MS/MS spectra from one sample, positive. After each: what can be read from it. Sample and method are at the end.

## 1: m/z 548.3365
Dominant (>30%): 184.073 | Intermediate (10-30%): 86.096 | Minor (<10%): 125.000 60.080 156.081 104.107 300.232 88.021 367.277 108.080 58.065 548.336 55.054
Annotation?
The ion is C27H51NO8P+.
Peak formulas, by exact mass: 60.080: C3H10N+; 86.096: C5H12N+; 104.107: C5H14NO+; 125.000: C2H6O4P+; 156.081: C11H10N+; 184.073: C5H15NO4P+; 300.232: C20H30NO+; 548.336: precursor

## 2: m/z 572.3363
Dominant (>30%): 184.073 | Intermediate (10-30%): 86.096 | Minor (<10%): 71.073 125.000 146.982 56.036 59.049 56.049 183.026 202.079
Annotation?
Unassigned.

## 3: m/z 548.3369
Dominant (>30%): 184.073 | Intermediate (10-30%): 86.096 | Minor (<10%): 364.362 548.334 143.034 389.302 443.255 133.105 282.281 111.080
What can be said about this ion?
The ion is C27H51NO8P+.
Peak formulas, by exact mass: 86.096: C5H12N+; 143.034: C6H7O4+; 184.073: C5H15NO4P+; 548.334: precursor

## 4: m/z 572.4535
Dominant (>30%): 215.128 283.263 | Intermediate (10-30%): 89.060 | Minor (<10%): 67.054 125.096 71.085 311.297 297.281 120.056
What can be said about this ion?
Ion formula probably C32H62NO7+.
Peak formulas, by exact mass: 67.054: C5H7+; 71.085: C5H11+; 125.096: C8H13O+; 215.128: C11H19O4+; 283.263: C18H35O2+

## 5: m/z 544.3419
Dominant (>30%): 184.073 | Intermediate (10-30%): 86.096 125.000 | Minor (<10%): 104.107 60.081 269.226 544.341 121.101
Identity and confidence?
LPC 20:4, C28H50NO7P, [M+H]+; lysophosphatidylcholine by its class-specific fragments. Double-bond position and branching are not determined.
Peak formulas, by exact mass: 86.096: C5H12N+; 104.107: C5H14NO+; 125.000: C2H6O4P+; 184.073: C5H15NO4P+; 544.341: precursor

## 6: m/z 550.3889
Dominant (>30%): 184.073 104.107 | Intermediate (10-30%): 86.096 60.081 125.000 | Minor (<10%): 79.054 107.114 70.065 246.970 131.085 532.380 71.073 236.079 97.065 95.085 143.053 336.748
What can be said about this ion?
Fragments are those of a lysophosphatidylcholine. Mass fits LPC 20:1, C28H56NO7P, as [M+H]+.
Peak formulas, by exact mass: 60.081: C3H10N+; 70.065: C4H8N+; 79.054: C6H7+; 86.096: C5H12N+; 104.107: C5H14NO+; 125.000: C2H6O4P+; 184.073: C5H15NO4P+

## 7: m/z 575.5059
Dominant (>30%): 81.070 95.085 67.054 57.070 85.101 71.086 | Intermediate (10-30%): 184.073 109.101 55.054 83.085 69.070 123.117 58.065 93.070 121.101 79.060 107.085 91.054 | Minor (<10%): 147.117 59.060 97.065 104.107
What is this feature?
Ion C37H67O4+, likely [M+H-H2O]+ of C37H68O5; structure open. Likely class: Glycerolipids.
Peak formulas, by exact mass: 55.054: C4H7+; 57.070: C4H9+; 67.054: C5H7+; 69.070: C5H9+; 71.086: C5H11+; 81.070: C6H9+; 83.085: C6H11+; 85.101: C6H13+; 91.054: C7H7+; 93.070: C7H9+; 95.085: C7H11+; 97.065: C6H9O+; 107.085: C8H11+; 109.101: C8H13+; 121.101: C9H13+; 123.117: C9H15+; 147.117: C11H15+; 184.073: C9H12O4+•

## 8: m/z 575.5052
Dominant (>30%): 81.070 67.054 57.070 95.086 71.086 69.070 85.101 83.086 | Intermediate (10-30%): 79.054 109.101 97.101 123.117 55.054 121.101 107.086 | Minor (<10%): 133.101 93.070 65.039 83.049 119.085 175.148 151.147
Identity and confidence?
Ion C37H67O4+, likely [M+H-H2O]+ of C37H68O5; structure open. Likely class: Glycerolipids.
Peak formulas, by exact mass: 55.054: C4H7+; 57.070: C4H9+; 65.039: C5H5+; 67.054: C5H7+; 69.070: C5H9+; 71.086: C5H11+; 79.054: C6H7+; 81.070: C6H9+; 83.049: C5H7O+; 83.086: C6H11+; 85.101: C6H13+; 93.070: C7H9+; 95.086: C7H11+; 97.101: C7H13+; 107.086: C8H11+; 109.101: C8H13+; 119.085: C9H11+; 121.101: C9H13+; 123.117: C9H15+; 133.101: C10H13+; 151.147: C11H19+; 175.148: C13H19+

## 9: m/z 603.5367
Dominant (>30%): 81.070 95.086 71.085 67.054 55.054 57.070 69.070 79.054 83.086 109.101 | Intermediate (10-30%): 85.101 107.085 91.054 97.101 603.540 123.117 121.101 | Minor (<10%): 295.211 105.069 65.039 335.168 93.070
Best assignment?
Ion C39H71O4+, likely [M+H-H2O]+ of C39H72O5; structure open. Likely class: Glycerolipids.
Peak formulas, by exact mass: 55.054: C4H7+; 57.070: C4H9+; 65.039: C5H5+; 67.054: C5H7+; 69.070: C5H9+; 71.085: C5H11+; 79.054: C6H7+; 81.070: C6H9+; 83.086: C6H11+; 85.101: C6H13+; 91.054: C7H7+; 93.070: C7H9+; 95.086: C7H11+; 97.101: C7H13+; 105.069: C8H9+; 107.085: C8H11+; 109.101: C8H13+; 121.101: C9H13+; 123.117: C9H15+; 603.540: precursor

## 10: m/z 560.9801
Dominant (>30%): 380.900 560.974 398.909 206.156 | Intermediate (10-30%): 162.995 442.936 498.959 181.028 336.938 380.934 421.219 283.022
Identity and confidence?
No confident match or formula.

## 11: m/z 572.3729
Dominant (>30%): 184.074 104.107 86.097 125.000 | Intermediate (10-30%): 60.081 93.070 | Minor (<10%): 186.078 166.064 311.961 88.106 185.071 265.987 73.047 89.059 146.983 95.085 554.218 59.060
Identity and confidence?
[M+H]+ of LPC 22:4, C30H54NO7P.
Peak formulas, by exact mass: 60.081: C3H10N+; 86.097: C5H12N+; 93.070: C7H9+; 104.107: C5H14NO+; 125.000: C2H6O4P+; 184.074: C5H15NO4P+

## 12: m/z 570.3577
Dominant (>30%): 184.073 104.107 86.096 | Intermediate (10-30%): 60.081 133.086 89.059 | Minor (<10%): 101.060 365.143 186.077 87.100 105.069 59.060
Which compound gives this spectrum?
Lipid: LPC 22:5 (C30H52NO7P, [M+H]+). The chain is known only by its carbons and double bonds.
Peak formulas, by exact mass: 60.081: C3H10N+; 86.096: C5H12N+; 101.060: C5H9O2+; 104.107: C5H14NO+; 184.073: C5H15NO4P+

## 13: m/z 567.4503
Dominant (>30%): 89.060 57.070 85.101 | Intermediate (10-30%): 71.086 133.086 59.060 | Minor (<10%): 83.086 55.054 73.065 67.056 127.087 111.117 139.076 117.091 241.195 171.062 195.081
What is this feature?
The ion is C30H63O9+. Likely class: Organooxygen compounds.
Peak formulas, by exact mass: 55.054: C4H7+; 57.070: C4H9+; 71.086: C5H11+; 83.086: C6H11+; 85.101: C6H13+; 89.060: C4H9O2+; 133.086: C6H13O3+

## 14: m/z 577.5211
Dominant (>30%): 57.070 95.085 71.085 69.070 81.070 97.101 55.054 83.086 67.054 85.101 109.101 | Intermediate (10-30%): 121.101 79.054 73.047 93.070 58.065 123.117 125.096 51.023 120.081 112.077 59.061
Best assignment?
Precursor ion composition C37H69O4+; no structure assigned.
Peak formulas, by exact mass: 51.023: C4H3+; 55.054: C4H7+; 57.070: C4H9+; 67.054: C5H7+; 69.070: C5H9+; 71.085: C5H11+; 79.054: C6H7+; 81.070: C6H9+; 83.086: C6H11+; 85.101: C6H13+; 93.070: C7H9+; 95.085: C7H11+; 97.101: C7H13+; 109.101: C8H13+; 121.101: C9H13+; 123.117: C9H15+; 125.096: C8H13O+

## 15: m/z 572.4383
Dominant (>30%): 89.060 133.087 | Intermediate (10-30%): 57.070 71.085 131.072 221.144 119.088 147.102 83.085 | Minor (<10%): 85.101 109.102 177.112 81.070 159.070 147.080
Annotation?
The ion is C28H62NO10+. Likely class: Organooxygen compounds.
Peak formulas, by exact mass: 57.070: C4H9+; 71.085: C5H11+; 81.070: C6H9+; 83.085: C6H11+; 85.101: C6H13+; 89.060: C4H9O2+; 133.087: C6H13O3+; 147.080: C10H11O+; 147.102: C7H15O3+; 177.112: C8H17O4+

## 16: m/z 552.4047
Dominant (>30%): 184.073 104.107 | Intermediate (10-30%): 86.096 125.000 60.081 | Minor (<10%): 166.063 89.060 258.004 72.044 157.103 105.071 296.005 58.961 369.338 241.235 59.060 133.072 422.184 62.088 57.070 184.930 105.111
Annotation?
Level 3: LPC 20:0 | C28H58NO7P | [M+H]+. The spectrum gives chain length, not branching or attachment site.
Peak formulas, by exact mass: 60.081: C3H10N+; 72.044: C3H6NO+; 86.096: C5H12N+; 104.107: C5H14NO+; 105.071: C8H9+; 125.000: C2H6O4P+; 166.063: C5H13NO3P+; 184.073: C5H15NO4P+

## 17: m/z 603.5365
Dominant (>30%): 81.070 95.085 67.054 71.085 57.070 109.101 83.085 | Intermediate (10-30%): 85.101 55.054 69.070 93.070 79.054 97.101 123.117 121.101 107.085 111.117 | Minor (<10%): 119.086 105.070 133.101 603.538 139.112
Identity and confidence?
Ion C39H71O4+, likely [M+H-H2O]+ of C39H72O5; structure open. Likely class: Glycerolipids.
Peak formulas, by exact mass: 55.054: C4H7+; 57.070: C4H9+; 67.054: C5H7+; 69.070: C5H9+; 71.085: C5H11+; 79.054: C6H7+; 81.070: C6H9+; 83.085: C6H11+; 85.101: C6H13+; 93.070: C7H9+; 95.085: C7H11+; 97.101: C7H13+; 105.070: C8H9+; 107.085: C8H11+; 109.101: C8H13+; 111.117: C8H15+; 119.086: C9H11+; 121.101: C9H13+; 123.117: C9H15+; 133.101: C10H13+; 139.112: C9H15O+; 603.538: precursor

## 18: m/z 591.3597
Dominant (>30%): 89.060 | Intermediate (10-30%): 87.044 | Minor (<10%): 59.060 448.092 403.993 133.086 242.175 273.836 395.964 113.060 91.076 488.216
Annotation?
[M+H]+ of C26H54O14: HO-PEG13-OH, OCCOCCOCCOCCOCCOCCOCCOCCOCCOCCOCCOCCOCCO. Likely class: Organooxygen compounds.
Peak formulas, by exact mass: 87.044: C4H7O2+; 89.060: C4H9O2+
Possible structures for C26H54O14 [M+H]+ (probability): HO-PEG13-OH, OCCOCCOCCOCCOCCOCCOCCOCCOCCOCCOCCOCCOCCO (91%); not listed (9%)

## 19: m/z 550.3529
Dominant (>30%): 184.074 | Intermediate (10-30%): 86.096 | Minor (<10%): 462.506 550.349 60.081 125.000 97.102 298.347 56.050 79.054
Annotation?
The ion is C27H53NO8P+. Likely class: Glycerophospholipids.
Peak formulas, by exact mass: 60.081: C3H10N+; 86.096: C5H12N+; 184.074: C5H15NO4P+; 550.349: precursor

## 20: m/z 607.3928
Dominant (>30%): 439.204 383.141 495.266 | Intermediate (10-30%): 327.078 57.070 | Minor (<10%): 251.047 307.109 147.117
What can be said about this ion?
Ion C38H56O4P+, likely [M+H]+ of C38H55O4P; structure open. Likely class: Organic phosphoric acids and derivatives.
Peak formulas, by exact mass: 57.070: C4H9+; 327.078: C18H16O4P+; 383.141: C22H24O4P+; 439.204: C26H32O4P+; 495.266: C30H40O4P+
Possible structures for C38H55O4P [M+H]+ (probability): CC(C)(C)c1ccc(OP(=O)(Oc2ccc(C(C)(C)C)cc2C(C)(C)C)Oc2ccc(C(C)(C)C)cc2C(C)(C)C)cc1 (in silico) (15%); (2-tert-butylphenyl) bis(2,4-ditert-butylphenyl) phosphate, CC(C)(C)c1ccc(OP(=O)(Oc2ccccc2C(C)(C)C)Oc2ccc(C(C)(C)C)cc2C(C)(C)C)c(C(C)(C)C)c1 (14%); not listed (71%)

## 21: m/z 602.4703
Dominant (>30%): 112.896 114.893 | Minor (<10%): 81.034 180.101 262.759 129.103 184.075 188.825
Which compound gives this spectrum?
Unknown.

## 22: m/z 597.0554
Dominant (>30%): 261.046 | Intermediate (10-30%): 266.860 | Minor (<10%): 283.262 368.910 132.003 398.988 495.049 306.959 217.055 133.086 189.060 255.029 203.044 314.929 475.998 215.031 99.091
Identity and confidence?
Unassigned.

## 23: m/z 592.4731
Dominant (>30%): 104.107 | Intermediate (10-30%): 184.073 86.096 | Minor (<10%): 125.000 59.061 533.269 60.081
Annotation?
[M+H]+ of LPC O-24:1, C32H66NO6P.
Peak formulas, by exact mass: 86.096: C5H12N+; 104.107: C5H14NO+; 125.000: C2H6O4P+; 184.073: C5H15NO4P+

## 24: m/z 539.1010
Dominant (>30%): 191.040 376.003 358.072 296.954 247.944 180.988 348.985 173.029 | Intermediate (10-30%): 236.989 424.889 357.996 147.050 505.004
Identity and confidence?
No annotation.

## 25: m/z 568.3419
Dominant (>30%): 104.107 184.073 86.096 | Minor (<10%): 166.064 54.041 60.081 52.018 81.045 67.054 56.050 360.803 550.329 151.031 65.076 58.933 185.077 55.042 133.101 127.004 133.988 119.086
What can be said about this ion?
lysophosphatidylcholine; LPC 22:6; C30H50NO7P; [M+H]+. Double-bond position and branching are not determined.
Peak formulas, by exact mass: 52.018: C3H2N+; 56.050: C3H6N+; 60.081: C3H10N+; 67.054: C5H7+; 86.096: C5H12N+; 104.107: C5H14NO+; 166.064: C12H8N+; 184.073: C5H15NO4P+; 550.329: C30H49NO6P+ (loss of H2O)
